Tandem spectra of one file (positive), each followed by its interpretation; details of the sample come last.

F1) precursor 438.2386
0-5% | 321.0123
5-20% | 221.1274 [C12H17N2O2+]	218.1176	70.0654
20-50% | 292.2015 [C16H26N3O2+ loss of C9H6O2]	438.2365 [C25H32N3O4+ precursor]	72.0810 [C4H10N+]	86.0963	275.1751 [C16H23N2O2+ loss of C9H9NO2]
50-100% | 204.1015 [C12H14NO2+]	147.0437 [C9H7O2+]
Call: Tentative: Dicoumaroyl Spermidine (C25H31N3O4, [M+H]+), O=C(C=Cc1ccc(O)cc1)NCCCCNCCCNC(=O)C=Cc1ccc(O)cc1, or a close isomer. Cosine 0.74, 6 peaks. Retention 181 s.

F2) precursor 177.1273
5-20% | 159.1166 [C12H15+ loss of H2O]	91.0543 [C7H7+ loss of C5H10O]	119.0493 [C8H7O+ loss of C4H10]	131.0854 [C10H11+ loss of C2H6O]	95.0854 [C7H11+ loss of C5H6O]	81.0700 [C6H9+ loss of C6H8O]	149.1318 [C11H17+ loss of CO]
20-50% | 121.1009 [C9H13+ loss of C3H4O]	133.1009 [C10H13+ loss of C2H4O]	107.0854 [C8H11+ loss of C4H6O]	135.1164 [C10H15+ loss of C2H2O]	134.0963	93.0698 [C7H9+ loss of C5H8O]
50-100% | 177.1264 [C12H17O+ precursor]
Call: The ion is C12H17O+. Estimated probability 1.00. Retention 162 s.

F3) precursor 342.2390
0-5% | 309.3068	167.0418	160.0910	141.1474
5-20% | 211.1438 [C11H19N2O2+ loss of C6H13NO2]	342.2386 [C17H32N3O4+ precursor]	312.0391	191.9406
20-50% | 86.0963 [C5H12N+]	183.1491 [C10H19N2O+ loss of C7H13NO3]
50-100% | 229.1545 [C11H21N2O3+ loss of C6H11NO]	70.0653 [C4H8N+]
Call: diprotin A, C17H31N3O4, [M+H]+, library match (level 2). SMILES CCC(C)C(N)C(=O)N1CCCC1C(=O)NC(C(=O)O)C(C)CC Regioisomers cannot be ruled out by MS2. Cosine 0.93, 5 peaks. Retention 169 s.

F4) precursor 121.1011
0-5% | 55.0547 [C4H7+ loss of C5H6]	105.0696 [C8H9+ loss of CH4]
5-20% | 103.0541	91.0540 [C7H7+ loss of C2H6]	107.0729	97.0076
20-50% | 67.0545 [C5H7+ loss of C4H6]
50-100% | 121.1010 [C9H13+ precursor]	93.0698 [C7H9+ loss of C2H4]	79.0543 [C6H7+ loss of C3H6]
Call: The ion is C9H13+. Estimated probability 1.00. Retention 161 s.

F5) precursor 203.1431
0-5% | 133.0646 [C9H9O+ loss of C5H10]	157.1008 [C12H13+ loss of C2H6O]
5-20% | 160.1201	185.1321 [C14H17+ loss of H2O]
20-50% | 119.0854 [C9H11+ loss of C5H8O]	203.1426 [C14H19O+ precursor]
50-100% | 159.1166 [C12H15+ loss of C2H4O]
Call: The ion is C14H19O+. Estimated probability 0.99. Retention 177 s.

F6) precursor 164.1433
0-5% | 122.0595	93.0697 [C7H9+ loss of C4H9N]	147.0801	121.1011 [C9H13+ loss of C2H5N]	100.0244	107.0850 [C8H11+ loss of C3H7N]
5-20% | 91.0540 [C7H7+ loss of C4H11N]	137.0957	136.0756
50-100% | 164.1431 [C11H18N+ precursor]	119.0853 [C9H11+ loss of C2H7N]
Call: The ion is C11H18N+. Estimated probability 1.00. Retention 163 s.

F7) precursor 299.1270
0-5% | 53.0229
5-20% | 264.1086	86.0963	239.1065 [C16H15O2+ loss of C2H4O2]	102.0432	86.0239	67.9162
20-50% | 187.0753 [C12H11O2+ loss of C6H8O2]	145.0647 [C10H9O+ loss of C8H10O3]	161.0592 [C10H9O2+ loss of C8H10O2]
50-100% | 107.0489 [C7H7O+ (piece *Cc1cccc(O)c1)]	281.1163 [C18H17O3+ loss of H2O]	263.1063 [C18H15O2+ loss of 2 H2O]	133.0643 [C9H9O+ loss of C9H10O3]
Call: [M+H]+, C18H18O4, c1c(O)cccc1CC1C(=O)OCC1Cc1cccc(O)c1, Enterolactone [level 2]. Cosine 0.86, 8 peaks. Retention 196 s.

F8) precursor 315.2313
5-20% | 85.0648 [C5H9O+]	159.1166 [C12H15+ loss of C9H16O2]	223.1475	145.1010 [C11H13+ loss of C10H18O2]	195.1159	147.1166 [C11H15+ loss of C10H16O2]	126.0910	215.1429 [C15H19O+ loss of C6H12O]	269.1887 [C19H25O+ loss of C2H6O]	81.0698 [C6H9+]
20-50% | 251.1790 [C19H23+ loss of C2H8O2]	279.2098 [C21H27+ loss of 2 H2O]
50-100% | 315.2309 [C21H31O2+ precursor]	297.2203 [C21H29O+ loss of H2O]
Call: The ion is C21H31O2+. Estimated probability 1.00. Retention 198 s.
Ranked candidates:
- 7-Dehydropregnenolone, CC(=O)C1CCC2C3=CC=C4CC(O)CCC4(C)C3CCC12C as [M+H]+ 23%
- Alfaxalone, CC(=O)C1CCC2C3CCC4CC(O)CCC4(C)C3C(=O)CC12C as [M+H-H2O]+ 14%
- 7alpha-hydroxypregnenolone, CC(=O)C1CCC2C3C(O)C=C4CC(O)CCC4(C)C3CCC12C as [M+H-H2O]+ 3%
- other 60%

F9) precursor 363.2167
20-50% | 145.1008 [C11H13+]	299.1998 [C20H27O2+ loss of CH2O2 + H2O]	201.1634 [C15H21+ loss of C6H10O5]	199.1476 [C15H19+ loss of C6H12O5]	239.1793 [C18H23+ loss of C3H8O5]	194.0809	309.1833 [C21H25O2+ loss of 3 H2O]	267.1732 [C19H23O+ loss of C2H8O4]
50-100% | 85.0647 [C5H9O+]	345.2057 [C21H29O4+ loss of H2O]	317.2106 [C20H29O3+ loss of CH2O2]	363.2158 [C21H31O5+ precursor]	327.1947 [C21H27O3+ loss of 2 H2O]	281.1892 [C20H25O+ loss of CH6O4]
Call: The ion is C21H31O5+. Estimated probability 0.93. Retention 173 s.

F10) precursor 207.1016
5-20% | 143.9963	102.9698	125.0592 [C7H9O2+ loss of C5H6O]
20-50% | 133.1010 [C10H13+ loss of C2H2O3]	105.0699 [C8H9+ loss of C4H6O3]	147.0803 [C10H11O+ loss of C2H4O2]	117.0696 [C9H9+ loss of C3H6O3]	143.0853 [C11H11+ loss of CH2O2 + H2O]	91.0542 [C7H7+ loss of C5H8O3]	163.1114 [C11H15O+ loss of CO2]
50-100% | 119.0854 [C9H11+ loss of C3H4O3]	161.0958 [C11H13O+ loss of CH2O2]	84.9597	207.1008 [C12H15O3+ precursor]
Call: The ion is C12H15O3+. Estimated probability 1.00. Retention 164 s.
Ranked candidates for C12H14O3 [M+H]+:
- 4-methyl-2-oxatricyclo[6.3.1.04,12]dodec-7-ene-3,9-dione, CC12CCC=C3C(=O)CCC(OC1=O)C32 8%
- 3a,4,5,6,9,10-hexahydro-1H-benzo[d][1]benzofuran-2,8-dione, O=C1C=C2CCCC3OC(=O)CC23CC1 8%
- CC12CCC(=O)C1C1(C=CC(=O)O1)CC2 6%
- other 78%

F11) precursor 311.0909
5-20% | 265.0855 [C17H13O3+ loss of CH2O2]	248.0774	211.0749 [C14H11O2+ loss of C4H4O3]	237.0904 [C16H13O2+ loss of C2H2O3]	107.0489 [C7H7O+]	231.0799 [C17H11O+ loss of CH4O4]
50-100% | 311.0906 [C18H15O5+ precursor]	247.0748 [C17H11O2+ loss of CH2O2 + H2O]
Call: C18H15O5+; most likely C18H14O5 as [M+H]+. No structure assigned. Estimated probability 0.97. Retention 192 s.

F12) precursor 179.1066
0-5% | 56.9652
5-20% | 161.0959 [C11H13O+ loss of H2O]	137.0958 [C9H13O+ loss of C2H2O]	105.0697 [C8H9+ loss of C3H6O2]	120.0887	117.0697 [C9H9+ loss of C2H6O2]
20-50% | 133.1010 [C10H13+ loss of CH2O2]	179.1063 [C11H15O2+ precursor]	91.0541 [C7H7+ loss of C4H8O2]
50-100% | 119.0854 [C9H11+ loss of C2H4O2]
Call: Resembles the [M+H-H2O]+ spectrum of 3-hydroxy-4,6-nonadienoic acid (CCC=CC=CC(O)CC(=O)O, m/z 153.0910); the precursor differs by +C2H2. That gives C11H15O2+. Likely change: C2H2 more (two carbons and a double bond). The formula is firmer than the structure. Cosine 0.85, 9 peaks. Retention 164 s.

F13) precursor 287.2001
0-5% | 145.0503
5-20% | 251.0954	269.1058	145.1011 [C11H13+ loss of C8H14O2]	269.1897 [C19H25O+ loss of H2O]	93.0693 [C7H9+ loss of C12H18O2]	147.1159 [C11H15+ loss of C8H12O2]	95.0855 [C7H11+ loss of C12H16O2]	105.0699 [C8H9+ loss of C11H18O2]	56.9652	251.1809	81.0700 [C6H9+]
50-100% | 287.1997 [C19H27O2+ precursor]	227.1788 [C17H23+ loss of C2H4O2]
Call: The ion is C19H27O2+. Estimated probability 0.96. Retention 161 s.

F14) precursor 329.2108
5-20% | 251.1794 [C19H23+ loss of C2H6O3]	171.1163 [C13H15+ loss of C8H14O3]	225.1634 [C17H21+ loss of C4H8O3]	285.1851 [C19H25O2+ loss of C2H4O]	227.1794 [C17H23+ loss of C4H6O3]	243.1741 [C17H23O+ loss of C4H6O2]	169.1006 [C13H13+ loss of C8H16O3]	157.1012 [C12H13+ loss of C9H16O3]	209.1326 [C16H17+ loss of C5H12O3]
20-50% | 85.0648 [C5H9O+]	269.1891 [C19H25O+ loss of C2H4O2]	287.2006 [C19H27O2+ loss of C2H2O]	311.1991 [C21H27O2+ loss of H2O]
50-100% | 329.2106 [C21H29O3+ precursor]
Call: Formula only (level 4): ion C21H29O3+; adduct uncertain. Retention 160 s.

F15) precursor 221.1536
5-20% | 159.1168 [C12H15+ loss of C2H6O2]	107.0852 [C8H11+ loss of C6H10O2]	93.0696 [C7H9+ loss of C7H12O2]	105.0694 [C8H9+ loss of C6H12O2]	95.0852 [C7H11+ loss of C7H10O2]	185.1329 [C14H17+ loss of 2 H2O]	91.0542 [C7H7+ loss of C7H14O2]
20-50% | 221.1519 [C14H21O2+ precursor]	119.0855 [C9H11+ loss of C5H10O2]	175.1476 [C13H19+ loss of CH2O2]	121.1010 [C9H13+ loss of C5H8O2]	203.1427 [C14H19O+ loss of H2O]	133.1010 [C10H13+ loss of C4H8O2]
50-100% | 161.1322 [C12H17+ loss of C2H4O2]
Call: C14H21O2+; most likely C14H20O2 as [M+H]+. No structure assigned. Estimated probability 0.83. Retention 178 s.

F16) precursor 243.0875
0-5% | 200.0818 [C11H10N3O+ loss of HNCO]	198.0657 [C11H8N3O+ loss of CH3NO]	86.0963
5-20% | 172.0865 [C10H10N3+ loss of C2HNO2]	216.0765 [C11H10N3O2+ loss of HCN]
50-100% | 243.0871 [C12H11N4O2+ precursor]
Call: lumichrome, Cc1cc2nc3[nH]c(=O)[nH]c(=O)c3nc2cc1C; C12H10N4O2, [M+H]+. No standard was run. Estimated probability 0.95. Retention 194 s.
Ranked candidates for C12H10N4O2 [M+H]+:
- lumichrome, Cc1cc2nc3[nH]c(=O)[nH]c(=O)c3nc2cc1C 95%
- other 5%

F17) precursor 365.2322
5-20% | 283.2061 [C20H27O+ loss of CH6O4]	239.1790 [C18H23+ loss of C3H10O5]	131.0856 [C10H11+]	289.2151 [C19H29O2+ loss of C2H4O3]	107.0858 [C8H11+]	81.0701 [C6H9+]	277.1667	155.0864	161.1326 [C12H17+]	293.1906 [C21H25O+ loss of H8O4]
20-50% | 329.2109 [C21H29O3+ loss of 2 H2O]	365.2334 [C21H33O5+ precursor]	347.2234
50-100% | 311.1993 [C21H27O2+ loss of 3 H2O]
Call: The ion is C21H33O5+. Estimated probability 0.97. Retention 184 s.
Ranked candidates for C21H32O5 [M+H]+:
- 3a,11b,21-Trihydroxy-20-oxo-5b-pregnan-18-al, CC12CCC(O)CC1CCC1C2C(O)CC2(C=O)C(C(=O)CO)CCC12 7%
- Tetrahydroaldosterone, CC12CCC(O)CC1CCC1C2C2CC3(C(O)O2)C(C(=O)CO)CCC13 5%
- Tenacigenin B, CC(=O)C1CCC23OC24CCC2CC(O)CCC2(C)C4C(O)C(O)C13C 3%
- other 85%

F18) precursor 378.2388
0-5% | 219.1479 [C13H19N2O+ loss of C7H13NO3]	253.1173 [C12H17N2O4+ loss of C8H15N]
5-20% | 120.0809 [C8H10N+]
20-50% | 72.0810 [C4H10N+]	213.1592 [C11H21N2O2+ loss of C9H11NO2]
50-100% | 86.0964 [C5H12N+]	185.1647 [C10H21N2O+ loss of C10H11NO3]
Call: C20H32N3O4+; most likely C20H31N3O4 as [M+H]+. No structure assigned. Estimated probability 0.99. Retention 184 s.
Ranked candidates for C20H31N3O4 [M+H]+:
- Ile-Val-Phe, CCC(C)C(N)C(=O)NC(C(=O)NC(Cc1ccccc1)C(=O)O)C(C)C 44%
- Leu-Val-Phe, CC(C)CC(N)C(=O)NC(C(=O)NC(Cc1ccccc1)C(=O)O)C(C)C 4%
- Val-Ile-Phe, CCC(C)C(NC(=O)C(N)C(C)C)C(=O)NC(Cc1ccccc1)C(=O)O 3%
- other 49%

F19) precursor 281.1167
0-5% | 159.0799 [C11H11O+ loss of C7H6O2]	235.1111 [C17H15O+ loss of CH2O2]	108.0523
5-20% | 161.0594 [C10H9O2+ loss of C8H8O]	145.0645 [C10H9O+ loss of C8H8O2]	239.1062 [C16H15O2+ loss of C2H2O]
20-50% | 263.1059 [C18H15O2+ loss of H2O]	187.0750 [C12H11O2+ loss of C6H6O]	133.0645 [C9H9O+ loss of C9H8O2]
50-100% | 281.1163 [C18H17O3+ precursor]	107.0489 [C7H7O+ loss of C11H10O2]
Call: The ion is C18H17O3+. Estimated probability 1.00. Retention 195 s.

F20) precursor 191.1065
5-20% | 67.0545 [C5H7+ loss of C7H8O2]	148.1119	93.0698 [C7H9+ loss of C5H6O2]	119.0853 [C9H11+ loss of C3H4O2]	164.1065	107.0852 [C8H11+ loss of C4H4O2]	147.0803 [C10H11O+ loss of C2H4O]
20-50% | 149.0959 [C10H13O+ loss of C2H2O]	173.0958 [C12H13O+ loss of H2O]	135.1164 [C10H15+ loss of C2O2]
50-100% | 131.0852 [C10H11+ loss of C2H4O2]	191.1060 [C12H15O2+ precursor]	163.1115 [C11H15O+ loss of CO]	145.1009 [C11H13+ loss of CH2O2]
Call: The ion is C12H15O2+. Estimated probability 1.00. Retention 162 s.

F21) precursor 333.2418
5-20% | 107.0854 [C8H11+]	109.1009 [C8H13+]	223.1488	298.2244	215.1428 [C15H19O+ loss of C6H14O2]	95.0854 [C7H11+]	159.1168 [C12H15+ loss of C9H18O3]	147.1167 [C11H15+ loss of C10H18O3]
20-50% | 279.2097 [C21H27+ loss of 3 H2O]	85.0647 [C5H9O+]	149.1320 [C11H17+ loss of C10H16O3]
50-100% | 297.2203 [C21H29O+ loss of 2 H2O]	333.2416 [C21H33O3+ precursor]	315.2310 [C21H31O2+ loss of H2O]
Call: C21H32O3, [M+H]+: Alfaxalone or an isomer (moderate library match). CC(=O)C1CCC2C3CCC4CC(O)CCC4(C)C3C(=O)CC12C. Retention 198 s.

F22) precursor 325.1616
5-20% | 264.1643
20-50% | 325.1593 [C15H26NaO6+ precursor]	307.1496
50-100% | 263.1611 [C14H24NaO3+ loss of CH2O3]
Call: C15H26NaO6+; most likely C15H26O6 as [M+Na]+. No structure assigned. Estimated probability 0.98. Retention 177 s.

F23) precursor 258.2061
0-5% | 241.1989	70.0654 [C4H8N+ loss of C10H20O3]
5-20% | 222.1849 [C14H24NO+ loss of 2 H2O]
20-50% | 240.1954 [C14H26NO2+ loss of H2O]
50-100% | 258.2058 [C14H28NO3+ precursor]
Call: The ion is C14H28NO3+. Estimated probability 1.00. Retention 160 s.

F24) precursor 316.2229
5-20% | 185.1288 [C9H17N2O2+ loss of C6H13NO2]	271.0482	70.0652 [C4H8N+]	156.1376 [C9H18NO+ loss of C6H12N2O3]	272.9922	290.0299	150.1485	224.1964
20-50% | 253.0385	120.0807 [C8H10N+ loss of C7H20N2O4]
50-100% | 157.1332 [C8H17N2O+ loss of C7H13NO3]	86.0963 [C5H12N+]
Call: C15H30N3O4+; most likely C15H29N3O4 as [M+H]+. No structure assigned. Estimated probability 0.94. Retention 159 s.
Ranked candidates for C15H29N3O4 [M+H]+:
- Ala-Ile-Ile, CCC(C)C(NC(=O)C(NC(=O)C(C)N)C(C)CC)C(=O)O 8%
- Ala-Ile-Leu, CCC(C)C(NC(=O)C(C)N)C(=O)NC(CC(C)C)C(=O)O 6%
- Ala-Leu-Ile, CCC(C)C(NC(=O)C(CC(C)C)NC(=O)C(C)N)C(=O)O 5%
- Ala-Leu-Leu, CC(C)CC(NC(=O)C(CC(C)C)NC(=O)C(C)N)C(=O)O 3%
- other 78%

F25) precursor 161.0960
5-20% | 144.0441	134.0597	143.0857 [C11H11+ loss of H2O]	84.9596	116.0491	128.0618 [C10H8+•]	79.0541 [C6H7+ loss of C5H6O]	67.0543 [C5H7+ loss of C6H6O]
20-50% | 91.0541 [C7H7+ loss of C4H6O]	119.0854 [C9H11+ loss of C2H2O]	105.0698 [C8H9+ loss of C3H4O]	133.1009 [C10H13+ loss of CO]	117.0696 [C9H9+ loss of C2H4O]
50-100% | 161.0959 [C11H13O+ precursor]
Call: The ion is C11H13O+. Estimated probability 1.00. Retention 165 s.

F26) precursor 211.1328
5-20% | 91.0541 [C7H7+ loss of C5H12O3]	105.0698 [C8H9+ loss of C4H10O3]	69.0701 [C5H9+ (piece *CC=CCC)]	109.0647 [C7H9O+ loss of C5H10O2]	175.1118 [C12H15O+ loss of 2 H2O]	93.0697 [C7H9+ loss of C5H10O3]	81.0700 [C6H9+ loss of C6H10O3]	107.0853 [C8H11+ loss of C4H8O3]
20-50% | 211.1326 [C12H19O3+ precursor]	147.1165 [C11H15+ loss of CH2O2 + H2O]	193.1221 [C12H17O2+ loss of H2O]	155.0701 [C8H11O3+ (piece *CC1C(=O)CCC1CC(=O)O)]
50-100% | 133.1009 [C10H13+ loss of C2H6O3]	151.1115 [C10H15O+ (piece *C1CCC(=O)C1CC=CCC)]
Call: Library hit: Jasmonic acid; C12H18O3; [M+H]+; C(=CCC)CC1C(=O)CCC1CC(=O)O. Retention 162 s.

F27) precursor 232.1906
0-5% | 56.9273
5-20% | 55.0547 [C4H7+ loss of C8H19NO3]	86.0964 [C5H12N+ loss of C7H14O3]	196.1689 [C12H22NO+ loss of 2 H2O]	130.0864 [C6H12NO2+ loss of C6H14O]	100.0756 [C5H10NO+ loss of C7H16O2]	206.2100	74.0599 [C3H8NO+ loss of C9H18O2]
20-50% | 112.0756 [C6H10NO+ loss of C6H16O2]	84.0808 [C5H10N+ loss of C7H16O3]	101.0597 [C5H9O2+ loss of C7H17NO]
50-100% | 232.1900 [C12H26NO3+ precursor]	214.1796 [C12H24NO2+ loss of H2O]
Call: C12H26NO3+; most likely C12H25NO3 as [M+H]+. No structure assigned. Estimated probability 0.97. Retention 162 s.

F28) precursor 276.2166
5-20% | 101.0593 [C5H9O2+ loss of C9H21NO2]	86.0962 [C5H12N+ loss of C9H18O4]	81.0698 [C6H9+ loss of C8H21NO4]	141.1271 [C9H17O+ loss of C5H13NO3]	253.0378	158.1535 [C9H20NO+ loss of C5H10O3]	240.1971	231.0575	164.0736	150.1011
50-100% | 276.2164 [C14H30NO4+ precursor]	258.2059 [C14H28NO3+ loss of H2O]
Call: C14H30NO4+; most likely C14H29NO4 as [M+H]+. No structure assigned. Estimated probability 0.80. Retention 163 s.

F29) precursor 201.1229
0-5% | 90.9264	160.0876
5-20% | 128.1070 [C7H14NO+ loss of C2H3NO2]
20-50% | 60.0447 [C2H6NO+ loss of C7H11NO2]	87.0552 [C3H7N2O+ loss of C6H10O2]
50-100% | 86.0964 [C5H12N+ loss of C4H5NO3]	173.1281 [C8H17N2O2+ loss of CO]
Call: The ion is C9H17N2O3+. Class: Carboxylic acids and derivatives. Estimated probability 1.00. Retention 182 s.

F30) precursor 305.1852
5-20% | 245.1645 [C15H21N2O+ loss of C2H4O2]	138.0913 [C8H12NO+ loss of C9H13NO2]	95.0853 [C7H11+]	305.1831 [C17H25N2O3+ precursor]	124.0754 [C7H10NO+ loss of C10H15NO2]
20-50% | 166.0858 [C9H12NO2+ loss of C8H13NO]
50-100% | 180.1016 [C10H14NO2+ loss of C7H11NO]
Call: The ion is C17H25N2O3+. Estimated probability 0.98. Retention 199 s.

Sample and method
Organism: Rattus
Acquired on: Q Exactive
Preparation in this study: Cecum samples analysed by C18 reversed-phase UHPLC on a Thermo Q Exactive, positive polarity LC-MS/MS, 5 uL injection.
Material: cecum
Method: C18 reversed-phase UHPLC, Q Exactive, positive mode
Dataset: SEED - Rat Cecum
